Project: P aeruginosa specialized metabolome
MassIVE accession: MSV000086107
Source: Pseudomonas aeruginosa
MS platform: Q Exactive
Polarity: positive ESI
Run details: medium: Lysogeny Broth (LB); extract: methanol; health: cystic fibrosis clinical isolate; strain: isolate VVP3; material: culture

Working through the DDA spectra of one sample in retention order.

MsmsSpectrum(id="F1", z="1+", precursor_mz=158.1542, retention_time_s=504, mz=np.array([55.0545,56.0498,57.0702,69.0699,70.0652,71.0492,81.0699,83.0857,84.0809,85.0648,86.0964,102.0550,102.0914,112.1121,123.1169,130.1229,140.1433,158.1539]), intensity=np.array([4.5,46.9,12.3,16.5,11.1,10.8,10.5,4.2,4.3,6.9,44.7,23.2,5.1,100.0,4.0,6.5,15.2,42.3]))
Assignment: Composition C9H20NO+; not identified further.
Fragment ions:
  55.0545 = C4H7+ (C5H13NO lost)
  56.0498 = C3H6N+ (C6H14O lost)
  57.0702 = C4H9+ (C5H11NO lost)
  69.0699 = C5H9+ (C4H11NO lost)
  70.0652 = C4H8N+ (C5H12O lost)
  71.0492 = C4H7O+ (C5H13N lost)
  81.0699 = C6H9+ (C3H11NO lost)
  83.0857 = C6H11+ (C3H9NO lost)
  84.0809 = C5H10N+ (C4H10O lost)
  85.0648 = C5H9O+ (C4H11N lost)
  86.0964 = C5H12N+ (C4H8O lost)
  102.0914 = C5H12NO+ (C4H8 lost)
  112.1121 = C7H14N+ (C2H6O lost)
  123.1169 = C9H15+ (H2O + NH3 lost)
  130.1229 = C7H16NO+ (C2H4 lost)
  140.1433 = C9H18N+ (H2O lost)
  158.1539 = precursor

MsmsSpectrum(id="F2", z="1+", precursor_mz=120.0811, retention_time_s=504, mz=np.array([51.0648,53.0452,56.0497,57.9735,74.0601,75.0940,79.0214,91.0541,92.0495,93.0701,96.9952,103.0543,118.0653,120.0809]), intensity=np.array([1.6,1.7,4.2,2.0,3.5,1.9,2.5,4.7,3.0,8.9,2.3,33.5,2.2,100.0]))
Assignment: Composition C8H10N+; not identified further. Possibly formed in the source.
Fragment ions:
  56.0497 = C3H6N+ (C5H4 lost)
  91.0541 = C7H7+ (CH3N lost)
  92.0495 = C6H6N+ (C2H4 lost)
  93.0701 = C7H9+ (HCN lost)
  103.0543 = C8H7+ (NH3 lost)
  120.0809 = precursor

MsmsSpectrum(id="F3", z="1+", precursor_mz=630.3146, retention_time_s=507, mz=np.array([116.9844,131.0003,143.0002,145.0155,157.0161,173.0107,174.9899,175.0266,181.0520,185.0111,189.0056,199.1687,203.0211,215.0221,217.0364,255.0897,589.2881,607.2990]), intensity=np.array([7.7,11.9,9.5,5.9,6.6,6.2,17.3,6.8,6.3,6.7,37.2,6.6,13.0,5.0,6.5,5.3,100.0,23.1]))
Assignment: Not annotated.
